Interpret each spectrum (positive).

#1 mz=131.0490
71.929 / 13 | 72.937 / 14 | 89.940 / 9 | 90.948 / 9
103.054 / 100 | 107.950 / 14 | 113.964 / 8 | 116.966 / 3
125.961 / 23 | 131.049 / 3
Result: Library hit: Cinnamic acid; C9H8O2; [M+H-H2O]+; O=C(O)C=Cc1ccccc1. (Phenylpropanoids and polyketides > Cinnamic acids and derivatives). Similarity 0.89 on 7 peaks. It comes off at 32 s.
Peak formulas, by exact mass: 103.054 C8H7+ loss of CO; 131.049 precursor

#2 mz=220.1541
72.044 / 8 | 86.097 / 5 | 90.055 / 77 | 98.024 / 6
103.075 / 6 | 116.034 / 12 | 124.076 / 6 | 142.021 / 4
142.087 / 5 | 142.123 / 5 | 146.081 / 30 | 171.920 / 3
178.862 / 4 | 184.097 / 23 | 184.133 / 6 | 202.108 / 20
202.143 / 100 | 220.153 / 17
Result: Ion C10H22NO4+, likely [M+H]+ of C10H21NO4; structure open. (p = 0.97). It comes off at 32 s.
Peak formulas, by exact mass: 72.044 C3H6NO+; 86.097 C5H12N+; 90.055 C3H8NO2+; 98.024 C4H4NO2+; 103.075 C5H11O2+; 116.034 C4H6NO3+; 124.076 C7H10NO+ loss of C3H12O3; 142.087 C7H12NO2+ loss of C3H10O2; 142.123 C8H16NO+ loss of C2H6O3; 146.081 C6H12NO3+ loss of C4H10O; 184.133 C10H18NO2+ loss of 2 H2O; 202.143 C10H20NO3+ loss of H2O; 220.153 precursor

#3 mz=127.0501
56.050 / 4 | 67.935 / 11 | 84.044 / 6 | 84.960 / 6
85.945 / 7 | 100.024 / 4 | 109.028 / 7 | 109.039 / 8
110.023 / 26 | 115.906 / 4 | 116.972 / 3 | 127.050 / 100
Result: Ion C5H7N2O2+, likely [M+H]+ of C5H6N2O2; structure open. Class: Diazines. (p = 0.97). It comes off at 49 s.
Peak formulas, by exact mass: 56.050 C3H6N+ loss of C2HNO2; 84.044 C4H6NO+ loss of HNCO; 109.039 C5H5N2O+ loss of H2O; 110.023 C5H4NO2+ loss of NH3; 127.050 precursor
Chance of each structure for C5H6N2O2 [M+H]+: 37% Thymine, Cc1cnc(O)nc1O; 4% 6-methyl-1H-pyrimidine-2,4-dione, Cc1cc(=O)[nH]c(=O)[nH]1; 59% not listed

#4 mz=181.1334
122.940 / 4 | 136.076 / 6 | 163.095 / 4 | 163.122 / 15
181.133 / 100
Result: Ion C10H17N2O+, likely [M+H]+ of C10H16N2O; structure open. (p = 0.91). It comes off at 50 s.
Peak formulas, by exact mass: 136.076 C8H10NO+ loss of C2H7N; 163.122 C10H15N2+ loss of H2O; 181.133 precursor
Chance of each structure for C10H16N2O [M+H]+: 6% CCc1c(C)nc2n1CCCC2O (in silico); 4% 2-(2-amino-4,6-dimethyl-3-pyridinyl)propan-2-ol, Cc1cc(C)c(C(C)(C)O)c(N)n1; 90% not listed

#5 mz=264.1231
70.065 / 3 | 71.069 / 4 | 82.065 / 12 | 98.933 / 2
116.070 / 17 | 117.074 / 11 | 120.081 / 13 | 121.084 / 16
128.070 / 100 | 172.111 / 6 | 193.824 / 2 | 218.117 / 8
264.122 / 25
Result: Ion C14H18NO4+, likely [M+H]+ of C14H17NO4; structure open. (p = 0.97). It comes off at 138 s.
Peak formulas, by exact mass: 82.065 C5H8N+; 116.070 C5H10NO2+; 120.081 C8H10N+; 128.070 C6H10NO2+; 172.111 C12H14N+ loss of C2H4O4; 218.117 C13H16NO2+ loss of CH2O2; 264.122 precursor
Chance of each structure for C14H17NO4 [M+H]+: 9% O=C(O)C(CN1CCCC1C(=O)O)c1ccccc1 (in silico); 4% O=C(O)C1CCCN1C(Cc1ccccc1)C(=O)O; 87% not listed

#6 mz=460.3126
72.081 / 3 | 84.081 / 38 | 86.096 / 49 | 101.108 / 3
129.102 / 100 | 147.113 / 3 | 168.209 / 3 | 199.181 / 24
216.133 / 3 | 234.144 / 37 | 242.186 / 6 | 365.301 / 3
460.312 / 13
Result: Ion C21H42N5O6+, likely [M+H]+ of C21H41N5O6; structure open. Class: Polypeptides. (p = 0.94). It comes off at 142 s.
Peak formulas, by exact mass: 84.081 C5H10N+; 86.096 C5H12N+; 129.102 C6H13N2O+; 199.181 C11H23N2O+; 234.144 C9H20N3O4+; 242.186 C12H24N3O2+; 460.312 precursor

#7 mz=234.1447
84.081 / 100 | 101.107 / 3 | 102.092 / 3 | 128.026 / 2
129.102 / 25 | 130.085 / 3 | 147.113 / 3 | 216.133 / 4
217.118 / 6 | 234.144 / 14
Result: Composition C9H20N3O4+; not identified further. Class: Carboxylic acids and derivatives. (p = 1.00) Co-elutes with scan 6, which gives this ion as a fragment: possibly formed in the source. It comes off at 142 s.
Peak formulas, by exact mass: 84.081 C5H10N+; 129.102 C6H13N2O+; 217.118 C9H17N2O4+ loss of NH3; 234.144 precursor

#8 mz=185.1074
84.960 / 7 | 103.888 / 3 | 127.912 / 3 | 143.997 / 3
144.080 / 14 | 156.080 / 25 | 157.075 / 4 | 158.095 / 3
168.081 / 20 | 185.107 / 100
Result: Composition C12H13N2+; not identified further. (p = 0.98). It comes off at 170 s.
Peak formulas, by exact mass: 144.080 C10H10N+ loss of C2H3N; 156.080 C11H10N+ loss of CH3N; 168.081 C12H10N+ loss of NH3; 185.107 precursor

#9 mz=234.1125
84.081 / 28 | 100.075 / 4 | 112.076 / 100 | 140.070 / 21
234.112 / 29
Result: Ion C13H16NO3+, likely [M+H]+ of C13H15NO3; structure open. Class: Organooxygen compounds. (p = 0.99). It comes off at 180 s.
Peak formulas, by exact mass: 84.081 C5H10N+; 100.075 C5H10NO+; 112.076 C6H10NO+; 140.070 C7H10NO2+ loss of C6H6O; 234.112 precursor
Chance of each structure for C13H15NO3 [M+H]+: 50% 1-[2-(4-hydroxyphenyl)-2-oxoethyl]piperidin-2-one, O=C(CN1CCCCC1=O)c1ccc(O)cc1; 16% 1-[2-(2-hydroxyphenyl)-2-oxoethyl]piperidin-2-one, O=C(CN1CCCCC1=O)c1ccccc1O; 34% not listed

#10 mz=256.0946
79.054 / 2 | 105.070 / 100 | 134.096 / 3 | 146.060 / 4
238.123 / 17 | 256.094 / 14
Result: Ion C13H15NNaO3+, likely [M+Na]+ of C13H15NO3; structure open. Class: Organooxygen compounds. This ion alone may not settle the call. (p = 0.90). It comes off at 180 s.
Peak formulas, by exact mass: 105.070 C8H9+; 146.060 C9H8NO+; 256.094 precursor

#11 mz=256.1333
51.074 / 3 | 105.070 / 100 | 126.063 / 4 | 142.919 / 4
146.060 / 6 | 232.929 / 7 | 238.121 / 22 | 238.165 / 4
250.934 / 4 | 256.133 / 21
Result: Composition C16H18NO2+; not identified further. (p = 1.00). It comes off at 182 s.
Peak formulas, by exact mass: 105.070 C8H9+; 146.060 C9H8NO+; 256.133 precursor

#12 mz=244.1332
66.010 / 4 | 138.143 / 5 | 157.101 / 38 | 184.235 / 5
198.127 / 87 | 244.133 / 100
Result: Ion C15H18NO2+, likely [M+H]+ of C15H17NO2; structure open. (p = 0.94). It comes off at 198 s.
Peak formulas, by exact mass: 157.101 C12H13+ loss of C3H5NO2; 198.127 C14H16N+ loss of CH2O2; 244.133 precursor
Chance of each structure for C15H19NO3 [M+H-H2O]+: 10% Ximoprofen, CC(C(=O)O)c1ccc(C2CCCC(=NO)C2)cc1; 90% not listed

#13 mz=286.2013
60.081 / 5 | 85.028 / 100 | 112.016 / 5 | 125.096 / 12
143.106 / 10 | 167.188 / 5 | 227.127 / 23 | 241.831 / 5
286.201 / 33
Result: Composition C15H28NO4+; not identified further. Class: Fatty Acyls. (p = 1.00). It comes off at 210 s.
Peak formulas, by exact mass: 60.081 C3H10N+; 85.028 C4H5O2+; 125.096 C8H13O+; 143.106 C8H15O2+; 227.127 C12H19O4+ loss of C3H9N; 286.201 precursor

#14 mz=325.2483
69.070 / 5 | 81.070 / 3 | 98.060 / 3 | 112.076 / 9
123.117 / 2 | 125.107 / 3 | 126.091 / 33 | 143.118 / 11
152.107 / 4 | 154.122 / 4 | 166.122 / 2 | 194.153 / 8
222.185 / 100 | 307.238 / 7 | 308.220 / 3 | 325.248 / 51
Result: Composition C18H33N2O3+; not identified further. (p = 0.96). It comes off at 239 s.
Peak formulas, by exact mass: 69.070 C5H9+; 112.076 C6H10NO+; 126.091 C7H12NO+; 143.118 C7H15N2O+; 152.107 C9H14NO+; 194.153 C12H20NO+; 222.185 C14H24NO+; 307.238 C18H31N2O2+ loss of H2O; 325.248 precursor

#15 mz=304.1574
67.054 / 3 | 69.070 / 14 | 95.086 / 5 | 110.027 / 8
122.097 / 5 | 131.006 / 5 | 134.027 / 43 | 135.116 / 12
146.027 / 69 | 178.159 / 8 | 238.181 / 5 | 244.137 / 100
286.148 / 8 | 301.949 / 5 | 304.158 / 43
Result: Composition C14H26NO4S+; not identified further. (p = 0.97). It comes off at 240 s.
Peak formulas, by exact mass: 69.070 C5H9+; 95.086 C7H11+; 110.027 C2H8NO2S+; 122.097 C8H12N+; 134.027 C4H8NO2S+; 135.116 C10H15+; 146.027 C5H8NO2S+; 178.159 C12H20N+; 238.181 C14H24NO2+ loss of H2O2S; 244.137 C12H22NO2S+ loss of C2H4O2; 286.148 C14H24NO3S+ loss of H2O; 304.158 precursor

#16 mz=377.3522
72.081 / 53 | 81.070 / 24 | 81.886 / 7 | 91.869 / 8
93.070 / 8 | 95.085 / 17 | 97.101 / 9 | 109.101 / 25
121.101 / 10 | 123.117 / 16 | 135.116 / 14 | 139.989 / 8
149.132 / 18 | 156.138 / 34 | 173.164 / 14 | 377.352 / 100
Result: Ion C24H45N2O+, likely [M+H]+ of C24H44N2O; structure open. Class: Prenol lipids. (p = 0.95). It comes off at 258 s.
Peak formulas, by exact mass: 72.081 C4H10N+; 81.070 C6H9+; 93.070 C7H9+; 95.085 C7H11+; 97.101 C7H13+; 109.101 C8H13+; 121.101 C9H13+; 123.117 C9H15+; 135.116 C10H15+; 149.132 C11H17+; 156.138 C9H18NO+; 173.164 C9H21N2O+; 377.352 precursor

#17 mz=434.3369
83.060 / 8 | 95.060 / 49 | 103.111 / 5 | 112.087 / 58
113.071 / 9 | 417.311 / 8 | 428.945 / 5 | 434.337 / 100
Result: Composition C25H44N3O3+; not identified further. (p = 0.98). It comes off at 258 s.
Peak formulas, by exact mass: 83.060 C4H7N2+; 95.060 C5H7N2+; 103.111 C6H15O+; 112.087 C5H10N3+; 113.071 C5H9N2O+; 417.311 C25H41N2O3+ loss of NH3; 434.337 precursor

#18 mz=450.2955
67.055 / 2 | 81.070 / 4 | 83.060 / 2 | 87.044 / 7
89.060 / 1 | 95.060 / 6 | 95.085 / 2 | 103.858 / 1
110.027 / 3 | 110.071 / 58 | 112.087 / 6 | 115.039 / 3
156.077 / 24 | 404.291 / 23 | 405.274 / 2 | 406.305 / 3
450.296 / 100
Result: Ion C24H40N3O5+, likely [M+H]+ of C24H39N3O5; structure open. Class: Carboxylic acids and derivatives. (p = 0.76). It comes off at 263 s.
Peak formulas, by exact mass: 81.070 C6H9+; 83.060 C4H7N2+; 87.044 C4H7O2+; 95.060 C5H7N2+; 110.071 C5H8N3+; 112.087 C5H10N3+; 115.039 C5H7O3+; 156.077 C6H10N3O2+; 404.291 C23H38N3O3+ loss of CH2O2; 406.305 C23H40N3O3+ loss of CO2; 450.296 precursor

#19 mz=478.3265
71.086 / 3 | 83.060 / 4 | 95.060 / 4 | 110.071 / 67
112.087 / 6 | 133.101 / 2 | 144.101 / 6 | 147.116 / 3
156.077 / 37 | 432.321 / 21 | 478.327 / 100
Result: Ion C26H44N3O5+, likely [M+H]+ of C26H43N3O5; structure open. (p = 0.85). It comes off at 265 s.
Peak formulas, by exact mass: 71.086 C5H11+; 83.060 C4H7N2+; 95.060 C5H7N2+; 110.071 C5H8N3+; 112.087 C5H10N3+; 144.101 C7H14NO2+; 147.116 C11H15+; 156.077 C6H10N3O2+; 432.321 C25H42N3O3+ loss of CH2O2; 478.327 precursor

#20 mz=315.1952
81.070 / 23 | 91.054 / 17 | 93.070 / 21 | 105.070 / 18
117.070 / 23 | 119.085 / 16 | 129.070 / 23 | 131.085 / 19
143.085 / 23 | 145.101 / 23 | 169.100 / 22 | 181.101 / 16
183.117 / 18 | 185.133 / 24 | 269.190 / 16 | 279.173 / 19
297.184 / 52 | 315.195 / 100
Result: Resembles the [M+H-H2O]+ spectrum of FA 20:5;O (m/z 301.2162); the precursor differs by +O -H2. Ion formula C20H27O3+. Reads as CH2 oxidized to a carbonyl. The link is tentative. It comes off at 273 s.
Peak formulas, by exact mass: 81.070 C6H9+; 91.054 C7H7+; 93.070 C7H9+; 105.070 C8H9+; 117.070 C9H9+; 119.085 C9H11+; 129.070 C10H9+; 131.085 C10H11+; 143.085 C11H11+; 145.101 C11H13+; 169.100 C13H13+; 181.101 C14H13+; 183.117 C14H15+; 185.133 C14H17+; 297.184 C20H25O2+ loss of H2O; 315.195 precursor

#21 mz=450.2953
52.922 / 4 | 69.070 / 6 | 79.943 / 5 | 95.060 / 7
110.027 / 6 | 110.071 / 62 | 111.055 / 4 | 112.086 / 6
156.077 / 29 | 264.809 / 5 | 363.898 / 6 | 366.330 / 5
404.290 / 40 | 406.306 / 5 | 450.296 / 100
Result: Ion C24H40N3O5+, likely [M+H]+ of C24H39N3O5; structure open. Class: Carboxylic acids and derivatives. (p = 0.74). It comes off at 286 s.
Peak formulas, by exact mass: 69.070 C5H9+; 95.060 C5H7N2+; 110.071 C5H8N3+; 111.055 C5H7N2O+; 112.086 C5H10N3+; 156.077 C6H10N3O2+; 404.290 C23H38N3O3+ loss of CH2O2; 406.306 C23H40N3O3+ loss of CO2; 450.296 precursor

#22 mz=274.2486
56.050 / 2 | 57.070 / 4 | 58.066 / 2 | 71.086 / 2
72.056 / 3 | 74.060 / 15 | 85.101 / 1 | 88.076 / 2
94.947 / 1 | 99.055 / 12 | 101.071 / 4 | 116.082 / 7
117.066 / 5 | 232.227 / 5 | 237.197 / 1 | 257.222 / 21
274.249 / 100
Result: Ion C14H32N3O2+, likely [M+H]+ of C14H31N3O2; structure open. (p = 0.98). It comes off at 299 s.
Peak formulas, by exact mass: 56.050 C3H6N+; 57.070 C4H9+; 58.066 C3H8N+; 71.086 C5H11+; 74.060 C3H8NO+; 85.101 C6H13+; 88.076 C4H10NO+; 99.055 C4H7N2O+; 101.071 C4H9N2O+; 116.082 C4H10N3O+; 117.066 C4H9N2O2+; 232.227 C13H30NO2+ loss of CH2N2; 257.222 C14H29N2O2+ loss of NH3; 274.249 precursor
Chance of each structure for C14H31N3O2 [M+H]+: 48% 2-(3-decoxy-2-hydroxypropyl)guanidine, CCCCCCCCCCOCC(O)CN=C(N)N; 52% not listed

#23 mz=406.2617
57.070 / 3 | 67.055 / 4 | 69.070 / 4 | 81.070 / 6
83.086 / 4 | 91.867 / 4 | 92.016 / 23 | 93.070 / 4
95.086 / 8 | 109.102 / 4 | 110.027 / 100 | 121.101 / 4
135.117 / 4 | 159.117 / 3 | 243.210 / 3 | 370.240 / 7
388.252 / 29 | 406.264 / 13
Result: Tentative composition C20H40NO5S+. (p = 0.78). It comes off at 300 s.
Peak formulas, by exact mass: 67.055 C5H7+; 81.070 C6H9+; 83.086 C6H11+; 92.016 C2H6NOS+; 93.070 C7H9+; 95.086 C7H11+; 110.027 C2H8NO2S+; 121.101 C9H13+; 370.240 C20H36NO3S+ loss of 2 H2O; 388.252 C20H38NO4S+ loss of H2O; 406.264 precursor

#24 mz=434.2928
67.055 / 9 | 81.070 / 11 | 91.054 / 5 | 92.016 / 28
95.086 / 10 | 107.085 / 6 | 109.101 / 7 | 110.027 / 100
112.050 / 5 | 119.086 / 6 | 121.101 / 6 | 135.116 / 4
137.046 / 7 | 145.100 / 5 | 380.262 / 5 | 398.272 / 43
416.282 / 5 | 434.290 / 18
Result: Composition C22H44NO5S+; not identified further. (p = 0.97). It comes off at 304 s.
Peak formulas, by exact mass: 67.055 C5H7+; 81.070 C6H9+; 91.054 C7H7+; 92.016 C2H6NOS+; 95.086 C7H11+; 107.085 C8H11+; 109.101 C8H13+; 110.027 C2H8NO2S+; 119.086 C9H11+; 121.101 C9H13+; 145.100 C11H13+; 380.262 C22H38NO2S+ loss of 3 H2O; 398.272 C22H40NO3S+ loss of 2 H2O; 416.282 C22H42NO4S+ loss of H2O; 434.290 precursor

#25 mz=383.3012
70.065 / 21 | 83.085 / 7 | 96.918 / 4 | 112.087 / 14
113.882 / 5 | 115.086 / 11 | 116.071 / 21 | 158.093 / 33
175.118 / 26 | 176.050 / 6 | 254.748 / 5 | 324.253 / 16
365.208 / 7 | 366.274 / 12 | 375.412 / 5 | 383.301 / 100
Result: Ion C20H39N4O3+, likely [M+H]+ of C20H38N4O3; structure open. Class: Carboxylic acids and derivatives. (p = 0.96). It comes off at 310 s.
Peak formulas, by exact mass: 70.065 C4H8N+; 83.085 C6H11+; 112.087 C5H10N3+; 115.086 C5H11N2O+; 116.071 C5H10NO2+; 158.093 C6H12N3O2+; 175.118 C6H15N4O2+; 324.253 C19H34NO3+ loss of CH5N3; 366.274 C20H36N3O3+ loss of NH3; 383.301 precursor

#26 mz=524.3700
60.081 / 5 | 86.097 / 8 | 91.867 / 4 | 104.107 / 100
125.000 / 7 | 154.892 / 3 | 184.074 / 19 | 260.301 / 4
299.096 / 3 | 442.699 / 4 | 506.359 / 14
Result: Composition C26H55NO7P+; not identified further. Class: Glycerophospholipids. (p = 1.00). It comes off at 312 s.
Peak formulas, by exact mass: 60.081 C3H10N+; 86.097 C5H12N+; 104.107 C5H14NO+; 125.000 C2H6O4P+; 184.074 C5H15NO4P+; 506.359 C26H53NO6P+ loss of H2O

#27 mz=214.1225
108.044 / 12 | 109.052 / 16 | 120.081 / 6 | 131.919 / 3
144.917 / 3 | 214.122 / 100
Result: Ion C14H16NO+, likely [M+H]+ of C14H15NO; structure open. Class: Benzene and substituted derivatives. (p = 0.91). It comes off at 313 s.
Peak formulas, by exact mass: 108.044 C6H6NO+; 109.052 C6H7NO+•; 120.081 C8H10N+ loss of C6H6O; 214.122 precursor
Chance of each structure for C14H15NO [M+H]+: 11% 4-(2,5-dimethylanilino)phenol, Cc1ccc(C)c(Nc2ccc(O)cc2)c1; 8% 4-(2,4-dimethylanilino)phenol, Cc1ccc(Nc2ccc(O)cc2)c(C)c1; 6% 4-(2,3-dimethylanilino)phenol, Cc1cccc(Nc2ccc(O)cc2)c1C (in silico); 5% 4-(3,4-dimethylanilino)phenol, Cc1ccc(Nc2ccc(O)cc2)cc1C; 4% 4-(2,6-dimethylanilino)phenol, Cc1cccc(C)c1Nc1ccc(O)cc1; 66% not listed

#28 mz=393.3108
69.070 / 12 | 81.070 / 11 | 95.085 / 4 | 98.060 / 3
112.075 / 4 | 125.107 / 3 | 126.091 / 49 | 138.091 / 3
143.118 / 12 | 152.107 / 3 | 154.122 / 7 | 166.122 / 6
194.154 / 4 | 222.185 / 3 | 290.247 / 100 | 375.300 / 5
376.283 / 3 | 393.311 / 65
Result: Composition C23H41N2O3+; not identified further. (p = 0.97). It comes off at 314 s.
Peak formulas, by exact mass: 69.070 C5H9+; 81.070 C6H9+; 95.085 C7H11+; 112.075 C6H10NO+; 126.091 C7H12NO+; 143.118 C7H15N2O+; 154.122 C9H16NO+; 166.122 C10H16NO+; 290.247 C19H32NO+; 375.300 C23H39N2O2+ loss of H2O; 393.311 precursor

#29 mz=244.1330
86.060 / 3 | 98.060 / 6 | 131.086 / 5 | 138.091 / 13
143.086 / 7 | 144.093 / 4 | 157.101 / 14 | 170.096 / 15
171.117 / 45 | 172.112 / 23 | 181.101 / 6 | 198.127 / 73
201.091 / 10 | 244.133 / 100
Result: Ion C15H18NO2+, likely [M+H]+ of C15H17NO2; structure open. (p = 0.73). It comes off at 316 s.
Peak formulas, by exact mass: 86.060 C4H8NO+; 98.060 C5H8NO+; 131.086 C10H11+; 138.091 C8H12NO+; 143.086 C11H11+; 157.101 C12H13+ loss of C3H5NO2; 170.096 C12H12N+ loss of C3H6O2; 171.117 C13H15+ loss of C2H3NO2; 172.112 C12H14N+ loss of C3H4O2; 181.101 C14H13+ loss of CH5NO2; 198.127 C14H16N+ loss of CH2O2; 201.091 C13H13O2+ loss of C2H5N; 244.133 precursor

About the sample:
Source given for the study: environmental samples
Instrument: Q Exactive
Study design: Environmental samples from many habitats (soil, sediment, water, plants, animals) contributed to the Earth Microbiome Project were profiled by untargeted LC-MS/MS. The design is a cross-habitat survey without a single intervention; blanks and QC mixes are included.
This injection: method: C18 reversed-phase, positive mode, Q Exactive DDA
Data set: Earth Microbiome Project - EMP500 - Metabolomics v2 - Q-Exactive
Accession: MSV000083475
